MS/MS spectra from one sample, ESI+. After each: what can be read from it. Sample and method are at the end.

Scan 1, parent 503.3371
- vs [> 60 %]: 81.0706 [C6H9+]
- s [25–60 %]: 291.1956 [C18H27O3+], 67.0551 [C5H7+], 109.0652 [C7H9O+], 79.0550 [C6H7+], 93.0704 [C7H9+], 105.0703 [C8H9+], 273.1852 [C18H25O2+], 91.0548 [C7H7+], 55.0551 [C4H7+]
What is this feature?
Composition C30H47O6+; not identified further. Energy setting: 27.5.

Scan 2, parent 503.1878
- vs [> 60 %]: 341.1345 [C15H21N2O7+], 207.0765 [C10H11N2O3+]
- s [25–60 %]: 323.1238 [C15H19N2O6+]
- m [5–25 %]: 81.0342 [C5H5O+], 85.0291 [C4H5O2+], 69.0343 [C4H5O+], 99.0445 [C5H7O2+], 97.0289 [C5H5O2+], 191.0818 [C10H11N2O2+], 161.0710 [C9H9N2O+]
What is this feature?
Ion C21H31N2O12+, likely [M+H]+ of C21H30N2O12; structure open. Energy setting: 27.5.

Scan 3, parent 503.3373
- vs [> 60 %]: 81.0706 [C6H9+]
- s [25–60 %]: 67.0551 [C5H7+], 291.1957 [C18H27O3+], 79.0550 [C6H7+], 109.0653 [C7H9O+], 91.0548 [C7H7+], 93.0705 [C7H9+], 55.0551 [C4H7+], 273.1852 [C18H25O2+], 105.0703 [C8H9+]
Which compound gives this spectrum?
Composition C30H47O6+; not identified further. Energy setting: 27.5.

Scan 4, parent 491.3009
- vs [> 60 %]: 459.2747 [C27H39O6+ (CH4O lost)], 491.3029 [C28H43O7+ precursor]
- s [25–60 %]: 93.0705 [C7H9+], 81.0706 [C6H9+], 79.0549 [C6H7+], 107.0496 [C7H7O+], 385.2375 [C24H33O4+], 67.0551 [C5H7+], 91.0549 [C7H7+], 121.0652 [C8H9O+]
Annotation?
Best ion formula, uncertain: C28H43O7+. Energy setting: 27.5.

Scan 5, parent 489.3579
- vs [> 60 %]: 489.3591 [C30H49O5+ precursor]
- s [25–60 %]: 67.0551 [C5H7+], 81.0706 [C6H9+]
- m [5–25 %]: 119.0859 [C9H11+], 93.0705 [C7H9+], 79.0550 [C6H7+], 95.0861 [C7H11+], 109.1016 [C8H13+], 105.0704 [C8H9+], 91.0549 [C7H7+]
Identity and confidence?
Composition C30H49O5+; not identified further. Energy setting: 27.5.

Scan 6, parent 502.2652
- vs [> 60 %]: 275.2008 [C18H27O2+], 293.2114 [C18H29O3+]
- s [25–60 %]: 223.1331 [C13H19O3+], 95.0498 [C6H7O+]
- m [5–25 %]: 163.1119 [C11H15O+], 55.0552 [C4H7+], 105.0703 [C8H9+], 81.0705 [C6H9+], 149.0961 [C10H13O+], 67.0551 [C5H7+]
What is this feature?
Ion C24H40NO10+, likely [M+NH4]+ of C24H36O10; structure open. Energy setting: 27.5.

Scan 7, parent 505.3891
- vs [> 60 %]: 505.3894 [C31H53O5+ precursor], 81.0342 [C5H5O+]
- s [25–60 %]: 57.0708 [C4H9+], 81.0706 [C6H9+], 71.0863 [C5H11+], 95.0862 [C7H11+], 67.0551 [C5H7+], 193.1226 [C12H17O2+]
- m [5–25 %]: 83.0862 [C6H11+], 95.0497 [C6H7O+]
What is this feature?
Composition C31H53O5+; not identified further. Energy setting: 27.5.

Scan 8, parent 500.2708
- vs [> 60 %]: 81.0342 [C5H5O+], 285.1700, 193.1226 [C12H17O2+]
- s [25–60 %]: 267.1594 [C15H23O4+], 95.0497 [C6H7O+]
- m [5–25 %]: 83.0862 [C6H11+], 91.0549 [C7H7+], 111.0810 [C7H11O+], 175.1118 [C12H15O+], 309.1696
Identity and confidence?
Ion C21H42NO12+, likely [M+NH4]+ of C21H38O12; structure open. Energy setting: 27.5.

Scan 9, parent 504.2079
- vs [> 60 %]: 202.1077 [C9H16NO4+], 328.1392 [C15H22NO7+]
- s [25–60 %]: 184.0971 [C9H14NO3+], 90.0556 [C3H8NO2+], 109.0288 [C6H5O2+], 72.0452 [C3H6NO+]
- m [5–25 %]: 124.0760 [C7H10NO+], 116.0346 [C4H6NO3+], 262.1280, 220.1186 [C9H18NO5+]
Identity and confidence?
Ion C22H34NO12+, likely [M+H]+ of C22H33NO12; structure open. Energy setting: 27.5.

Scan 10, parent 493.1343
- vs [> 60 %]: 361.0918 [C18H17O8+]
- s [25–60 %]: 331.0810 [C17H15O7+], 346.0681 [C17H14O8+•]
- m [5–25 %]: 316.0574, 165.0910 [C10H13O2+], 137.0599 [C8H9O2+], 147.0439 [C9H7O2+], 331.0449 [C16H11O8+]
- w [≤ 5 %]: 81.0706 [C6H9+], 85.0290 [C4H5O2+]
Annotation?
Composition C23H25O12+; not identified further. Energy setting: 27.5.

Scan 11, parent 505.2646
- vs [> 60 %]: 175.1484 [C13H19+]
- s [25–60 %]: 133.1014 [C10H13+], 119.0859 [C9H11+]
- m [5–25 %]: 85.0291 [C4H5O2+], 95.0861 [C7H11+], 193.1589 [C13H21O+], 211.1693 [C13H23O2+], 105.0704 [C8H9+], 135.1170 [C10H15+], 97.0290 [C5H5O2+]
Annotation?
Composition C24H41O11+; not identified further. Energy setting: 27.5.

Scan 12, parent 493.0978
- vs [> 60 %]: 317.0656 [C16H13O7+]
- m [5–25 %]: 302.0421 [C15H10O7+•], 85.0291 [C4H5O2+], 153.0183 [C7H5O4+]
- w [≤ 5 %]: 285.0394 [C15H9O6+], 73.0292, 113.0237, 274.0473, 229.0494, 318.0692
What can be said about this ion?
Ion C22H21O13+, likely [M+H]+ of C22H20O13; structure open. Class: Flavonoids. Energy setting: 27.5.

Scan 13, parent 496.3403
- vs [> 60 %]: 104.1075 [C5H14NO+], 184.0735 [C5H15NO4P+]
- s [25–60 %]: 86.0971 [C5H12N+], 496.3402 [C24H51NO7P+ precursor], 125.0001 [C2H6O4P+]
- m [5–25 %]: 60.0816 [C3H10N+], 478.3295 [C24H49NO6P+ (H2O lost)], 71.0738
- w [≤ 5 %]: 98.9847, 57.0707
Identity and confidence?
Lipid: LPC 16:0 (C24H50NO7P, [M+H]+). Energy setting: 27.5.

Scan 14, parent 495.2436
- vs [> 60 %]: 85.0291 [C4H5O2+], 113.0965 [C7H13O+]
- s [25–60 %]: 95.0861 [C7H11+], 153.1275 [C10H17O+], 171.1381 [C10H19O2+], 97.0289 [C5H5O2+], 69.0343 [C4H5O+]
- m [5–25 %]: 145.0495 [C6H9O4+], 127.0392 [C6H7O3+], 127.1120 [C8H15O+]
Which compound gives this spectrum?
Composition C22H39O12+; not identified further. Energy setting: 27.5.

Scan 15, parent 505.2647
- vs [> 60 %]: 175.1484 [C13H19+]
- s [25–60 %]: 133.1013 [C10H13+], 119.0859 [C9H11+]
- m [5–25 %]: 193.1588 [C13H21O+], 95.0861 [C7H11+], 69.0343 [C4H5O+], 211.1697 [C13H23O2+], 81.0706 [C6H9+], 105.0702 [C8H9+], 85.0291 [C4H5O2+]
What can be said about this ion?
Composition C24H41O11+; not identified further. Energy setting: 27.5.

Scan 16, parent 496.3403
- vs [> 60 %]: 184.0735 [C5H15NO4P+]
- m [5–25 %]: 86.0971 [C5H12N+], 125.0001 [C2H6O4P+]
- w [≤ 5 %]: 496.3405 [C24H51NO7P+ precursor], 60.0817 [C3H10N+], 104.1076, 71.0738
What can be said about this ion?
Lipid: LPC 16:0 (C24H50NO7P, [M+H]+). Energy setting: 27.5.

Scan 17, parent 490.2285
- vs [> 60 %]: 149.0235 [C8H5O3+]
- s [25–60 %]: 293.1385 [C16H21O5+]
- m [5–25 %]: 221.0811 [C12H13O4+], 55.0552 [C4H7+], 203.0704 [C12H11O3+], 73.0655 [C4H9O+], 175.0754 [C11H11O2+]
- w [≤ 5 %]: 85.0290, 91.0548, 121.0287
Annotation?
Ion C22H36NO11+, likely [M+NH4]+ of C22H32O11; structure open. Energy setting: 27.5.

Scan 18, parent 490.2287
- vs [> 60 %]: 149.0234 [C8H5O3+]
- s [25–60 %]: 293.1382 [C16H21O5+]
- m [5–25 %]: 57.0708 [C4H9+], 205.0860 [C12H13O3+]
- w [≤ 5 %]: 85.0291 [C4H5O2+], 71.0499, 89.0603, 167.0345, 237.0758
Identity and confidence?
Ion C22H36NO11+, likely [M+NH4]+ of C22H32O11; structure open. Energy setting: 27.5.

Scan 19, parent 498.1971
- vs [> 60 %]: 167.0704 [C9H11O3+]
- s [25–60 %]: 209.0810 [C11H13O4+]
- m [5–25 %]: 353.1234 [C17H21O8+], 177.0548 [C10H9O3+], 85.0291 [C4H5O2+], 71.0499 [C4H7O+], 227.0917 [C11H15O5+]
- w [≤ 5 %]: 127.0392, 109.0289, 168.0741
What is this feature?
Ion C23H32NO11+, likely [M+NH4]+ of C23H28O11; structure open. Energy setting: 27.5.

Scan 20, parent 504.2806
- vs [> 60 %]: 277.2163 [C18H29O2+], 295.2270 [C18H31O3+]
- s [25–60 %]: 165.1277 [C11H17O+], 451.2320, 67.0552 [C5H7+], 405.2268 [C23H33O6+ (CH9NO4 lost)], 81.0706 [C6H9+], 111.0808 [C7H11O+]
- m [5–25 %]: 133.1014 [C10H13+], 107.0862 [C8H11+]
What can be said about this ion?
Ion C24H42NO10+, likely [M+NH4]+ of C24H38O10; structure open. Energy setting: 27.5.

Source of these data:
Organism listed for the study: Macadamia ternifolia
Acquired on: Q Exactive
Title: Reference metabolome of Macadamia ternifolia, several tissues, redundant spectra removed
